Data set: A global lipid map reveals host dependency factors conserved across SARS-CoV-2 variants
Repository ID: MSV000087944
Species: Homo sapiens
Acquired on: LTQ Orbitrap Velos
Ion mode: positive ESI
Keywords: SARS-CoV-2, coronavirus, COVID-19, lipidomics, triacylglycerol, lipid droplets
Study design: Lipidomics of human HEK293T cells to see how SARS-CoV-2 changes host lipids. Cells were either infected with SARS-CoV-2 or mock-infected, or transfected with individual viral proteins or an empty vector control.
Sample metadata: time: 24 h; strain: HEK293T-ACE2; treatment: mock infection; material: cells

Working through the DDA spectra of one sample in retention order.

{"spectrumId": "F1", "pepmass": 369.3527, "chargeState": "1+", "rtSec": 1749, "peak_list": [[369.3530, 100, "C27H45+ precursor"], [161.1331, 11, "C12H17+"], [147.1174, 11, "C11H15+"], [135.1173, 9, "C10H15+"], [243.2117, 6, "C18H27+"], [109.1015, 6, "C8H13+"], [175.1489, 5, "C13H19+"], [259.2430, 5, "C19H31+"], [215.1801, 5, "C16H23+"], [189.1646, 4, "C14H21+"]]}
Assignment: The ion is C27H45+. Estimated probability 1.00.

{"spectrumId": "F2", "pepmass": 906.8511, "chargeState": "1+", "rtSec": 1753, "peak_list": [[605.5522, 100, "C39H73O4+"], [607.5686, 65, "C39H75O4+"], [633.5858, 65, "C41H77O4+"], [577.5213, 48, "C37H69O4+"], [95.0859, 39, "C7H11+"], [635.5994, 39, "C41H79O4+"], [579.5378, 36, "C37H71O4+"], [109.1014, 28, "C8H13+"], [135.1175, 20, "C10H15+"], [549.4897, 17, "C35H65O4+"]]}
Assignment: The ion is C57H112NO6+. Estimated probability 1.00.

{"spectrumId": "F3", "pepmass": 605.5522, "chargeState": "1+", "rtSec": 1755, "peak_list": [[605.5522, 100, "C39H73O4+ precursor"], [95.0858, 58, "C7H11+"], [109.1015, 45, "C8H13+"], [97.1014, 42, "C7H13+"], [123.1172, 27, "C9H15+"], [111.1172, 26, "C8H15+"], [135.1174, 18, "C10H15+"], [121.1015, 17, "C9H13+"], [151.1485, 12, "C11H19+"], [137.1329, 11, "C10H17+"]]}
Assignment: The ion is C39H73O4+. Estimated probability 0.96.

{"spectrumId": "F4", "pepmass": 369.3528, "chargeState": "1+", "rtSec": 1759, "peak_list": [[369.3531, 100, "C27H45+ precursor"], [147.1173, 17, "C11H15+"], [161.1331, 16, "C12H17+"], [135.1173, 13, "C10H15+"], [109.1015, 9, "C8H13+"], [175.1487, 8, "C13H19+"], [259.2430, 8, "C19H31+"], [215.1803, 8, "C16H23+"], [149.1330, 8, "C11H17+"], [95.0858, 7, "C7H11+"]]}
Assignment: The ion is C27H45+. Estimated probability 1.00.

{"spectrumId": "F5", "pepmass": 908.8669, "chargeState": "1+", "rtSec": 1772, "peak_list": [[607.5680, 100, "C39H75O4+"], [635.5994, 81, "C41H79O4+"], [579.5367, 40, "C37H71O4+"], [551.5053, 21, "C35H67O4+"], [523.4742, 20, "C33H63O4+"], [95.0857, 18, "C7H11+"], [663.6309, 17, "C43H83O4+"], [109.1015, 15, "C8H13+"], [239.2380, 12, "C16H31O+"], [97.1014, 10, "C7H13+"]]}
Assignment: triacylglycerol; TG 54:0; C57H110O6; [M+NH4]+.

{"spectrumId": "F6", "pepmass": 369.3527, "chargeState": "1+", "rtSec": 1773, "peak_list": [[369.3535, 100, "C27H45+ precursor"], [147.1176, 11, "C11H15+"], [161.1333, 11, "C12H17+"], [135.1175, 8, "C10H15+"], [109.1017, 5, "C8H13+"], [243.2121, 5, "C18H27+"], [175.1490, 5, "C13H19+"], [259.2435, 5, "C19H31+"], [149.1333, 5, "C11H17+"], [95.0859, 4, "C7H11+"]]}
Assignment: The ion is C27H45+. Estimated probability 1.00.

{"spectrumId": "F7", "pepmass": 369.3525, "chargeState": "1+", "rtSec": 1781, "peak_list": [[369.3530, 100, "C27H45+ precursor"], [161.1331, 12, "C12H17+"], [147.1174, 11, "C11H15+"], [135.1174, 9, "C10H15+"], [109.1015, 6, "C8H13+"], [243.2117, 5, "C18H27+"], [175.1488, 5, "C13H19+"], [149.1331, 5, "C11H17+"], [259.2430, 5, "C19H31+"], [95.0858, 4, "C7H11+"]]}
Assignment: The ion is C27H45+. Estimated probability 1.00.

{"spectrumId": "F8", "pepmass": 290.1609, "chargeState": "1+", "rtSec": 1784, "peak_list": [[169.0865, 100, "C9H13O3+"], [227.1290, 42, "C12H19O4+ (loss of CH5NO2)"], [127.0759, 31, "C7H11O2+"], [185.1178, 22, "C10H17O3+"], [272.1670, 19], [167.1075, 17, "C10H15O2+"], [139.1120, 14, "C9H15O+"], [273.1345, 13, "C13H21O6+ (loss of NH3)"], [237.1131, 11, "C13H17O4+ (loss of 2 H2O + NH3)"], [101.0602, 11, "C5H9O2+"]]}
Assignment: The ion is C13H24NO6+. Estimated probability 0.99.

{"spectrumId": "F9", "pepmass": 369.3528, "chargeState": "1+", "rtSec": 1879, "peak_list": [[369.3534, 100, "C27H45+ precursor"], [147.1175, 11, "C11H15+"], [161.1332, 10, "C12H17+"], [135.1175, 8, "C10H15+"], [109.1017, 6, "C8H13+"], [259.2433, 5, "C19H31+"], [175.1491, 5, "C13H19+"], [149.1332, 5, "C11H17+"], [243.2118, 5, "C18H27+"], [95.0859, 4, "C7H11+"]]}
Assignment: The ion is C27H45+. Estimated probability 1.00.

{"spectrumId": "F10", "pepmass": 222.2223, "chargeState": "1+", "rtSec": 1910, "peak_list": [[204.1874, 100, "C15H24+•"], [180.2074, 37], [152.1911, 28], [205.1923, 14], [164.0523, 11], [176.2021, 9], [194.1791, 7], [153.1392, 5], [192.1460, 4], [161.0811, 4]]}
Assignment: The ion is C15H28N+. Estimated probability 0.94.

{"spectrumId": "F11", "pepmass": 290.1609, "chargeState": "1+", "rtSec": 1916, "peak_list": [[169.0868, 100, "C9H13O3+"], [227.1291, 44, "C12H19O4+ (loss of CH5NO2)"], [127.0759, 27, "C7H11O2+"], [185.1183, 20, "C10H17O3+"], [272.1661, 17], [167.1073, 17, "C10H15O2+"], [101.0600, 14, "C5H9O2+"], [255.1244, 12, "C13H19O5+ (loss of H2O + NH3)"], [273.1347, 12, "C13H21O6+ (loss of NH3)"], [139.1127, 11, "C9H15O+"]]}
Assignment: The ion is C13H24NO6+. Estimated probability 0.99.

{"spectrumId": "F12", "pepmass": 290.1608, "chargeState": "1+", "rtSec": 1924, "peak_list": [[169.0866, 100, "C9H13O3+"], [227.1287, 45, "C12H19O4+ (loss of CH5NO2)"], [127.0758, 30, "C7H11O2+"], [272.1652, 22], [185.1181, 19, "C10H17O3+"], [167.1076, 18, "C10H15O2+"], [273.1342, 14, "C13H21O6+ (loss of NH3)"], [139.1124, 13, "C9H15O+"], [101.0599, 13, "C5H9O2+"], [237.1132, 10, "C13H17O4+ (loss of 2 H2O + NH3)"]]}
Assignment: The ion is C13H24NO6+. Estimated probability 0.99.
